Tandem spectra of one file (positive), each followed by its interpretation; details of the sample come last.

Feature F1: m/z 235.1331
strong (>30%): 177.0912 [C11H13O2+ loss of C3H6O] 235.1329 [C14H19O3+ (precursor)]
medium (5-30%): 131.0494 [C9H7O+] 145.0286 151.0754 [C9H11O2+ loss of C5H8O] 175.0757 [C11H11O2+ loss of C3H8O] 175.1117 [C12H15O+ loss of C2H4O2] 176.0470 179.0704 [C10H11O3+ loss of C4H8] 191.0704 [C11H11O3+ loss of C3H8] 217.1226 [C14H17O2+ loss of H2O]
weak (<5%): 103.0547 [C8H7+] 131.0858 [C10H11+] 159.0442 161.0962 [C11H13O+ loss of C3H6O2] 189.1273 [C13H17O+ loss of CH2O2] 203.0703 203.1062 [C13H15O2+ loss of CH4O]
Assignment: Ion formula C14H19O3+; adduct and structure open. Observed at 7.2 min.

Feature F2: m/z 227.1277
strong (>30%): 177.0912 [C11H13O2+ loss of CH6O2] 195.1018 [C11H15O3+ loss of CH4O]
medium (5-30%): 97.0653 [C6H9O+] 107.0860 [C8H11+] 125.0236 129.0912 139.0391 [C7H7O3+ loss of C5H12O] 149.0962 [C10H13O+ loss of C2H6O3] 167.1067 [C10H15O2+ loss of C2H4O2] 227.1276 [C12H19O4+ (precursor)]
weak (<5%): 99.0446 [C5H7O2+] 109.0652 [C7H9O+] 113.0601 [C6H9O2+] 121.1015 [C9H13+] 135.0806 [C9H11O+ loss of C3H8O3] 149.1324 [C11H17+ loss of CH2O4] 151.1118 [C10H15O+ loss of C2H4O3] 191.1432
Assignment: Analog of Methyl jasmonate (CCC=CCC1C(=O)CCC1CC(=O)OC); mass difference +1.9793, +O -CH2. Likely C12H18O4, observed as [M+H]+. The scaffold is a hypothesis. Observed at 7.0 min.

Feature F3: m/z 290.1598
strong (>30%): 95.0861 [C7H11+] 135.0807 [C9H11O+] 163.0755 [C10H11O2+] 177.0912 [C11H13O2+] 205.0861 [C12H13O3+ loss of CH11NO3] 223.0966 [C12H15O4+ loss of CH9NO2] 241.1072 [C12H17O5+ loss of CH7NO]
medium (5-30%): 93.0704 [C7H9+] 107.0860 [C8H11+] 121.0651 [C8H9O+] 153.0912 [C9H13O2+] 155.0705 [C8H11O3+] 167.1068 [C10H15O2+] 173.0600 [C11H9O2+] 181.0862 [C10H13O3+] 191.0705 [C11H11O3+ loss of C2H13NO3] 195.1020 [C11H15O3+ loss of C2H9NO3] 273.1332 [C13H21O6+ loss of NH3]
Assignment: Ion formula C13H24NO6+; adduct and structure open. Observed at 7.1 min.

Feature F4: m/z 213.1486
strong (>30%): 109.1017 [C8H13+] 121.1016 [C9H13+ loss of C3H8O3] 137.0963 [C9H13O+ loss of C3H8O2] 149.1328 [C11H17+ loss of CH2O2 + H2O] 177.1276 [C12H17O+ loss of 2 H2O] 195.1383 [C12H19O2+ loss of H2O]
medium (5-30%): 83.0862 [C6H11+] 85.0655 [C5H9O+] 93.0705 [C7H9+] 95.0860 [C7H11+] 107.0861 [C8H11+] 111.0810 [C7H11O+] 119.0859 [C9H11+ loss of C3H10O3] 135.1171 [C10H15+ loss of C2H6O3] 139.0029 153.1275 [C10H17O+ loss of C2H4O2] 159.1170 [C12H15+ loss of 3 H2O] 167.1433 [C11H19O+ loss of CH2O2]
Assignment: C12H21O3+; most likely C12H20O3 as [M+H]+. No structure assigned. Observed at 6.8 min.

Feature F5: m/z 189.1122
strong (>30%): 111.0809 [C7H11O+ loss of C2H6O3] 143.0704 [C7H11O3+ loss of C2H6O]
medium (5-30%): 79.0549 [C6H7+] 97.0654 [C6H9O+ loss of C3H8O3] 125.0600 [C7H9O2+ loss of C2H8O2] 129.0912 [C7H13O2+ loss of C2H4O2] 157.0860 [C8H13O3+ loss of CH4O] 175.0966 [C8H15O4+ loss of CH2]
weak (<5%): 87.0810 [C5H11O+] 147.0808
Assignment: C9H17O4+; most likely C9H16O4 as [M+H]+. No structure assigned. Observed at 7.0 min.

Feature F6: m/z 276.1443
strong (>30%): 155.0704 [C8H11O3+] 167.0706 [C9H11O3+] 227.0916 [C11H15O5+ loss of CH7NO] 259.1173 [C12H19O6+ loss of NH3]
medium (5-30%): 87.0448 [C4H7O2+] 97.0655 [C6H9O+] 135.0445 [C8H7O2+] 139.0758 [C8H11O2+] 153.0548 173.0810 [C8H13O4+] 181.0500 [C9H9O4+ loss of C3H13NO2] 183.1022 [C10H15O3+ loss of C2H7NO3] 195.0655 [C10H11O4+ loss of C2H11NO2] 199.0968 [C10H15O4+ loss of C2H7NO2] 241.1078 [C12H17O5+ loss of H2O + NH3] 244.0970 245.1026 [C11H17O6+ loss of CH5N] 276.1453 [C12H22NO6+ (precursor)]
Assignment: C12H22NO6+; most likely C12H18O6 as [M+NH4]+. No structure assigned. Observed at 6.8 min.

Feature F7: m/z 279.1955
strong (>30%): 95.0861 [C7H11+] 137.0963 [C9H13O+] 139.1119 [C9H15O+] 149.0235 149.0961 [C10H13O+] 167.1068 [C10H15O2+] 219.1375 [C14H19O2+ loss of C3H8O] 247.1328 261.1488
medium (5-30%): 93.0704 [C7H9+] 97.0653 [C6H9O+] 107.0859 [C8H11+] 119.0859 [C9H11+] 121.1014 [C9H13+] 131.0858 [C10H11+] 159.0808 201.1275 [C14H17O+ loss of C3H10O2] 219.1014
Assignment: Ion formula C17H27O3+; adduct and structure open. Observed at 7.0 min.

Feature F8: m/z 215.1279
strong (>30%): 95.0861 [C7H11+] 119.0859 [C9H11+ loss of C2H8O4] 123.0807 [C8H11O+ loss of C3H8O3] 137.0962 [C9H13O+ loss of C2H6O3] 151.0755 [C9H11O2+ loss of C2H8O2] 165.0912 [C10H13O2+ loss of CH6O2]
medium (5-30%): 79.0550 [C6H7+] 81.0706 [C6H9+] 91.0547 [C7H7+] 105.0703 [C8H9+] 109.1016 [C8H13+] 141.0912 [C8H13O2+ loss of C3H6O2] 147.0807 [C10H11O+ loss of CH8O3] 155.1069 [C9H15O2+ loss of C2H4O2] 169.0863 [C9H13O3+ loss of C2H6O] 183.1021 [C10H15O3+ loss of CH4O] 197.1174 [C11H17O3+ loss of H2O] 201.1125 [C10H17O4+ loss of CH2]
Assignment: Ion formula C11H19O4+; adduct and structure open. Observed at 6.9 min.

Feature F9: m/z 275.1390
strong (>30%): 136.0759 [C8H10NO+] 152.0708 [C8H10NO2+] 275.1395 [C15H19N2O3+ (precursor)]
medium (5-30%): 93.0705 [C7H9+] 108.0813 [C7H10N+] 247.1448 [C14H19N2O2+ loss of CO] 258.1131 [C15H16NO3+ loss of NH3]
weak (<5%): 91.0548 [C7H7+] 94.0655 95.0498 138.0551 140.0706 [C7H10NO2+] 150.0914 215.1073 230.1179 247.1812 257.1276 257.1548
Assignment: C15H19N2O3+; most likely C15H18N2O3 as [M+H]+. No structure assigned. Observed at 7.1 min.

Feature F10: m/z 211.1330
strong (>30%): 109.0652 [C7H9O+] 125.0964 133.1015 [C10H13+ loss of C2H6O3] 137.0963 [C9H13O+ loss of C3H6O2] 151.0756 [C9H11O2+ loss of C3H8O] 151.1119 [C10H15O+ loss of C2H4O2] 179.0707 179.1068 [C11H15O2+ loss of CH4O] 193.1226 [C12H17O2+ loss of H2O] 197.0810 211.1329 [C12H19O3+ (precursor)]
medium (5-30%): 95.0861 [C7H11+] 107.0860 [C8H11+] 119.0859 [C9H11+ loss of C3H8O3] 123.0807 [C8H11O+ loss of C4H8O2] 135.1171 [C10H15+ loss of C2H4O3] 137.0599 [C8H9O2+ loss of C4H10O] 165.0912 [C10H13O2+ loss of C2H6O]
Assignment: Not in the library, but it fragments like Methyl jasmonate (CCC=CCC1C(=O)CCC1CC(=O)OC) offset by -14.0157 = -CH2. That gives C12H18O3 ([M+H]+). The scaffold is a hypothesis. Observed at 7.1 min.

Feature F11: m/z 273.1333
strong (>30%): 95.0861 [C7H11+] 107.0860 [C8H11+] 121.0651 [C8H9O+] 135.0807 [C9H11O+] 155.0704 [C8H11O3+] 163.0755 [C10H11O2+] 167.1068 [C10H15O2+] 173.0599 [C11H9O2+] 177.0912 [C11H13O2+ loss of C2H8O4] 181.0861 [C10H13O3+ loss of C3H8O3] 205.0862 [C12H13O3+ loss of CH8O3] 223.0967 [C12H15O4+ loss of CH6O2] 241.1071 [C12H17O5+ loss of CH4O]
medium (5-30%): 93.0705 [C7H9+] 145.0650 [C10H9O+] 153.0912 [C9H13O2+] 191.0705 [C11H11O3+ loss of C2H10O3] 195.1019 [C11H15O3+ loss of C2H6O3]
Assignment: Ion formula C13H21O6+; adduct and structure open. Observed at 7.1 min.

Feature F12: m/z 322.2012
strong (>30%): 322.2015 [C18H28NO4+ (precursor)]
medium (5-30%): 121.0651 [C8H9O+] 124.0759 [C7H10NO+] 220.1333 [C13H18NO2+] 304.1907 [C18H26NO3+ loss of H2O]
weak (<5%): 109.0651 [C7H9O+] 138.0915 [C8H12NO+] 164.1068 [C10H14NO+] 192.1384 [C12H18NO+] 208.1331 [C12H18NO2+] 222.1488 [C13H20NO2+] 238.1437 [C13H20NO3+ loss of C5H8O] 241.1066 278.1754 [C16H24NO3+ loss of C2H4O] 286.1802 [C18H24NO2+ loss of 2 H2O] 287.1639 [C18H23O3+ loss of H2O + NH3] 305.1381 305.1747 [C18H25O4+ loss of NH3]
Assignment: Ion formula C18H28NO4+; adduct and structure open. Observed at 7.0 min.

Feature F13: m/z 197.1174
strong (>30%): 119.0859 [C9H11+ loss of C2H6O3] 123.0808 [C8H11O+ loss of C3H6O2] 137.0963 [C9H13O+ loss of C2H4O2] 151.0756 [C9H11O2+ loss of C2H6O] 165.0913 [C10H13O2+ loss of CH4O]
medium (5-30%): 79.0550 [C6H7+] 91.0549 [C7H7+] 95.0862 [C7H11+] 105.0704 [C8H9+ loss of C3H8O3] 109.0654 [C7H9O+ loss of C4H8O2] 109.1015 [C8H13+ loss of C3H4O3] 133.0649 [C9H9O+ loss of C2H8O2] 147.0807 [C10H11O+ loss of CH6O2] 165.0550 197.1180 [C11H17O3+ (precursor)]
weak (<5%): 81.0706 [C6H9+] 93.0705 [C7H9+] 137.0602 [C8H9O2+ loss of C3H8O]
Assignment: Ion formula C11H17O3+; adduct and structure open. Observed at 6.9 min.

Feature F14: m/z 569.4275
strong (>30%): 114.0917 [C6H12NO+] 242.1751 [C13H24NO3+] 569.4275 [C30H57N4O6+ (precursor)]
medium (5-30%): 96.0814 [C6H10N+] 129.0913 [C7H13O2+] 146.1177 [C7H16NO2+] 209.1650 [C12H21N2O+] 227.1755 [C12H23N2O2+] 228.1595 [C12H22NO3+] 259.2017 [C13H27N2O3+] 341.2435 [C18H33N2O4+] 354.2752 [C19H36N3O3+] 355.2594 [C19H35N2O4+] 372.2858 [C19H38N3O4+] 467.3596 [C25H47N4O4+] 468.3434 [C25H46N3O5+] 485.3695 [C25H49N4O5+ loss of C5H8O] 551.4171 [C30H55N4O5+ loss of H2O]
Assignment: C30H57N4O6+; most likely C30H56N4O6 as [M+H]+. No structure assigned. Likely class: Fatty Acyls. Observed at 7.0 min.
Candidates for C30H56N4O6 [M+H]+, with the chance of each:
- 0.14 CCCCC(=O)NCCCCCC(=O)NCCCCCC(=O)NCCCCCC(=O)NCCCCCC(=O)OC (in silico)
- 0.86 not listed

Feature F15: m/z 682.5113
strong (>30%): 114.0918 [C6H12NO+] 242.1752 [C13H24NO3+] 682.5117 [C36H68N5O7+ (precursor)]
medium (5-30%): 96.0813 [C6H10N+] 209.1650 [C12H21N2O+] 227.1756 [C12H23N2O2+] 228.1595 [C12H22NO3+] 259.2015 [C13H27N2O3+] 322.2484 [C18H32N3O2+] 341.2436 [C18H33N2O4+] 355.2595 [C19H35N2O4+] 372.2864 [C19H38N3O4+] 467.3585 [C25H47N4O4+] 468.3444 [C25H46N3O5+] 485.3706 [C25H49N4O5+] 580.4440 [C31H58N5O5+] 581.4266 [C31H57N4O6+] 598.4545 [C31H60N5O6+ loss of C5H8O]
Assignment: C36H68N5O7+; most likely C36H67N5O7 as [M+H]+. No structure assigned. Likely class: Fatty Acyls. Observed at 7.0 min.

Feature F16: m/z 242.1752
strong (>30%): 111.0445 [C6H7O2+] 181.1226 [C11H17O2+ loss of C2H7NO]
medium (5-30%): 95.0862 [C7H11+] 107.0862 [C8H11+] 125.0600 [C7H9O2+] 135.1171 [C10H15+] 145.1015 [C11H13+ loss of C2H11NO3] 163.1119 [C11H15O+ loss of C2H9NO2] 206.1541 [C13H20NO+ loss of 2 H2O] 224.1645 [C13H22NO2+ loss of H2O] 242.1739 [C13H24NO3+ (precursor)]
weak (<5%): 93.0705 109.0654 135.0807 137.1325 139.0757 153.1275 [C10H17O+ loss of C3H7NO2] 164.1071 [C10H14NO+ loss of C3H10O2]
Assignment: Ion formula C13H24NO3+; adduct and structure open. Observed at 6.9 min.

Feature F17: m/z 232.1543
strong (>30%): 137.0963 [C9H13O+ loss of C2H9NO3] 155.1068 [C9H15O2+ loss of C2H7NO2] 165.0912 [C10H13O2+ loss of CH9NO2] 201.1124 [C10H17O4+ loss of CH5N]
medium (5-30%): 95.0861 [C7H11+] 109.1016 [C8H13+] 113.0600 [C6H9O2+] 119.0859 [C9H11+] 123.0808 [C8H11O+] 139.0753 [C8H11O2+ loss of C3H11NO2] 151.0755 [C9H11O2+ loss of C2H11NO2] 158.0602 183.1020 [C10H15O3+ loss of CH7NO] 187.0968 [C9H15O4+ loss of C2H7N] 197.1173 [C11H17O3+ loss of H2O + NH3] 200.0708 215.1069 215.1281 [C11H19O4+ loss of NH3]
Assignment: Ion formula C11H22NO4+; adduct and structure open. Observed at 6.9 min.

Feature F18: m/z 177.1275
strong (>30%): 119.0859 [C9H11+ loss of C3H6O] 131.0858 [C10H11+ loss of C2H6O] 149.0964 [C10H13O+ loss of C2H4] 159.1170 [C12H15+ loss of H2O] 177.1272 [C12H17O+ (precursor)]
medium (5-30%): 91.0547 [C7H7+ loss of C5H10O] 93.0704 [C7H9+ loss of C5H8O] 97.0654 [C6H9O+ loss of C6H8] 105.0703 [C8H9+ loss of C4H8O] 107.0860 [C8H11+ loss of C4H6O] 117.0703 [C9H9+ loss of C3H8O] 121.1015 [C9H13+ loss of C3H4O] 133.1015 [C10H13+ loss of C2H4O] 135.0806 [C9H11O+ loss of C3H6] 135.1169 [C10H15+ loss of C2H2O] 145.0647 149.0234 159.0811
Assignment: Ion formula C12H17O+; adduct and structure open. Observed at 7.1 min.

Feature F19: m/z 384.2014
strong (>30%): 257.1177 [C16H17O3+] 271.1337 [C17H19O3+] 275.1282 [C16H19O4+] 289.1439 [C17H21O4+ loss of C2H9NO3] 307.1537 [C17H23O5+ loss of C2H7NO2] 317.1385 [C18H21O5+ loss of CH9NO2] 317.1758 331.1862 335.1494 [C18H23O6+ loss of CH7NO] 335.1862 349.1642 [C19H25O6+ loss of H2O + NH3] 349.2023 367.1753 [C19H27O7+ loss of NH3]
medium (5-30%): 247.1319 299.1641 331.1542 [C19H23O5+ loss of 2 H2O + NH3] 335.1136 367.1370
Assignment: Ion formula C19H30NO7+; adduct and structure open. Observed at 6.9 min.

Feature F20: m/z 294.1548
strong (>30%): 157.0498 [C7H9O4+]
medium (5-30%): 133.0498 [C5H9O4+] 203.0917 [C9H15O5+ loss of C3H9NO2]
weak (<5%): 105.0188 [C3H5O4+] 129.0185 [C5H5O4+]
Assignment: Triethyl citrate, C12H20O7, [M+NH4]+, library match (level 2). SMILES CCOC(=O)CC(O)(CC(=O)OCC)C(=O)OCC. Observed at 6.8 min.

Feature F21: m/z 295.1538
strong (>30%): 119.0860 [C9H11+] 161.0962 [C11H13O+] 175.0756 [C11H11O2+] 175.1118 [C12H15O+] 203.1070 [C13H15O2+ loss of C3H8O3] 217.1225 [C14H17O2+ loss of C2H6O3] 235.0966 [C13H15O4+ loss of C3H8O] 235.1329 [C14H19O3+ loss of C2H4O2] 245.1170 [C15H17O3+ loss of CH6O2] 263.1275 [C15H19O4+ loss of CH4O] 277.1440 [C16H21O4+ loss of H2O] 295.1538 [C16H23O5+ (precursor)]
medium (5-30%): 123.0808 [C8H11O+] 147.0804 [C10H11O+] 157.1012 [C12H13+] 189.0911 [C12H13O2+] 203.0702 221.1169 [C13H17O3+ loss of C3H6O2]
Assignment: Ion formula C16H23O5+; adduct and structure open. Observed at 7.0 min.

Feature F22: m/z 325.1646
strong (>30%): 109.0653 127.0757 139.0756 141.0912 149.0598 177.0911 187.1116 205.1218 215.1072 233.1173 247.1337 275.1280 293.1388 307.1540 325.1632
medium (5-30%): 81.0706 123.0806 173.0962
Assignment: No confident match or formula. Observed at 6.9 min.

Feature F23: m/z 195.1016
strong (>30%): 107.0860 [C8H11+ loss of C3H4O3] 109.0652 [C7H9O+ loss of C4H6O2] 123.0807 [C8H11O+ loss of C3H4O2] 135.0806 [C9H11O+ loss of C2H4O2] 135.1170 149.0962 [C10H13O+ loss of CH2O2] 177.1274 195.1019 [C11H15O3+ (precursor)]
medium (5-30%): 93.0705 [C7H9+] 99.0446 [C5H7O2+ loss of C6H8O] 121.1014 [C9H13+ loss of C2H2O3] 125.0235 [C6H5O3+ loss of C5H10] 137.0964 [C9H13O+ loss of C2H2O2] 139.0391 [C7H7O3+ loss of C4H8] 149.1326 159.1169 163.0753 [C10H11O2+ loss of CH4O] 177.0913 [C11H13O2+ loss of H2O]
Assignment: Ion formula C11H15O3+; adduct and structure open. Observed at 7.0 min.

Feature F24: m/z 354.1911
strong (>30%): 131.0705 [C6H11O3+] 145.0862 [C7H13O3+] 305.1389 [C17H21O5+ loss of CH7NO] 319.1547 [C18H23O5+ loss of H2O + NH3] 337.1649 [C18H25O6+ loss of NH3]
medium (5-30%): 87.0447 [C4H7O2+] 231.1382 [C15H19O2+] 259.1332 [C16H19O3+ loss of C2H9NO3] 262.1069 277.1430 [C16H21O4+ loss of C2H7NO2] 287.1280 [C17H19O4+ loss of CH9NO2] 291.1596 [C17H23O4+ loss of CH5NO2] 301.1440 [C18H21O4+ loss of 2 H2O + NH3] 301.1799 305.1034 319.1913 322.1296 337.1280
Assignment: C18H28NO6+; most likely C18H24O6 as [M+NH4]+. No structure assigned. Observed at 6.9 min.

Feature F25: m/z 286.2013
strong (>30%): 233.1539 [C15H21O2+ loss of 2 H2O + NH3] 251.1644 [C15H23O3+ loss of H2O + NH3] 269.1747 [C15H25O4+ loss of NH3]
medium (5-30%): 101.0602 [C5H9O2+] 105.0703 [C8H9+] 107.0859 [C8H11+] 109.1016 [C8H13+] 123.1171 [C9H15+] 129.0548 [C6H9O3+] 133.1014 [C10H13+] 173.1330 [C13H17+] 175.1121 [C12H15O+] 191.1430 [C13H19O+ loss of C2H9NO3] 193.1225 [C12H17O2+ loss of C3H11NO2] 197.1327 [C15H17+ loss of H11NO4] 215.1433 [C15H19O+ loss of H9NO3] 237.1123 269.1394
Assignment: Ion formula C15H28NO4+; adduct and structure open. Observed at 7.1 min.

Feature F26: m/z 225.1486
strong (>30%): 109.1016 [C8H13+] 225.1486 [C13H21O3+ (precursor)]
medium (5-30%): 81.0706 [C6H9+] 85.0655 [C5H9O+] 95.0861 [C7H11+] 99.0446 [C5H7O2+] 107.0860 [C8H11+] 113.0601 [C6H9O2+] 119.0859 [C9H11+] 121.1015 [C9H13+] 127.1120 [C8H15O+ loss of C5H6O2] 131.0858 [C10H11+ loss of C3H10O3] 147.1170 [C11H15+ loss of C2H6O3] 149.0962 [C10H13O+ loss of C3H8O2] 161.1325 [C12H17+ loss of CH2O2 + H2O] 165.1276 [C11H17O+ loss of C2H4O2] 189.1275 [C13H17O+ loss of 2 H2O] 207.1381 [C13H19O2+ loss of H2O]
Assignment: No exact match. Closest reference: 7-methylidene-10-oxo-4-propan-2-ylundec-5-enoic acid, C=C(C=CC(CCC(=O)O)C(C)C)CCC(C)=O ([M+H]+ 253.1798), shifted by -28.0313 (-C2H4). So [M+H]+ of C13H20O3. The formula is firmer than the structure. Observed at 7.1 min.

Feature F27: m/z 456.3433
strong (>30%): 114.0917 [C6H12NO+] 242.1751 [C13H24NO3+] 456.3431 [C24H46N3O5+ (precursor)]
medium (5-30%): 129.0912 [C7H13O2+] 146.1177 [C7H16NO2+] 228.1595 [C12H22NO3+] 241.1911 [C13H25N2O2+] 259.2017 [C13H27N2O3+] 341.2434 [C18H33N2O4+] 354.2752 [C19H36N3O3+] 355.2593 [C19H35N2O4+] 372.2859 [C19H38N3O4+ loss of C5H8O]
weak (<5%): 96.0813 197.1651 209.1651 [C12H21N2O+] 227.1756 [C12H23N2O2+] 424.3166 438.3326 [C24H44N3O4+ loss of H2O]
Assignment: C24H46N3O5+; most likely C24H45N3O5 as [M+H]+. No structure assigned. Likely class: Fatty Acyls. Observed at 6.9 min.

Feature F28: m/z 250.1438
strong (>30%): 190.1227 [C12H16NO+ loss of C2H4O2] 250.1439 [C14H20NO3+ (precursor)]
medium (5-30%): 97.0653 [C6H9O+] 134.0966 [C9H12N+] 162.0914 [C10H12NO+ loss of C4H8O2] 162.1277 [C11H16N+ loss of C3H4O3] 191.1304 [C12H17NO+•]
weak (<5%): 94.0657 [C6H8N+] 132.0809 148.1121 [C10H14N+] 154.0863 172.1121 [C12H14N+ loss of C2H6O3] 176.1065 [C11H14NO+ loss of C3H6O2] 218.1176 [C13H16NO2+ loss of CH4O] 232.1323
Assignment: Ion formula C14H20NO3+; adduct and structure open. Observed at 7.0 min.

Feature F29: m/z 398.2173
strong (>30%): 131.0706 [C6H11O3+] 145.0861 [C7H13O3+] 303.1597 [C18H23O4+ loss of C2H9NO3] 349.1655 [C19H25O6+ loss of CH7NO] 363.1809 [C20H27O6+ loss of H2O + NH3]
medium (5-30%): 117.0914 [C6H13O2+] 215.1070 [C14H15O2+] 243.1383 271.1332 [C17H19O3+] 285.1489 [C18H21O3+] 303.1234 [C17H19O5+ loss of C3H13NO2] 321.1341 [C17H21O6+ loss of C3H11NO] 331.1168 331.1545 [C19H23O5+ loss of CH9NO2] 345.1698 [C20H25O5+ loss of 2 H2O + NH3] 349.1270 381.1484 381.1976
Assignment: C20H32NO7+; most likely C20H28O7 as [M+NH4]+. No structure assigned. Observed at 6.9 min.
Candidates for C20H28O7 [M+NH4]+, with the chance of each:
- 0.31 COC1(C(C)C)OC2CC3(C)OC(=CC3=O)C(C)C(O)C3OC(=O)C1(C)C23
- 0.69 not listed

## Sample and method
Source given for the study: environmental samples
Acquired on: Q Exactive
Study design: Marine dissolved organic matter from surface seawater at a pier was analysed by two-dimensional LC-MS/MS. Fractions from the first-dimension separation and pooled samples were measured, with blanks for background.
Run details: setting: surface seawater, pier; material: seawater dissolved organic matter; method: acidic mobile phase
Study: 2D-DOM I
Keywords: DOM, Metabolomics, Non-targted Metabolomics
Accession: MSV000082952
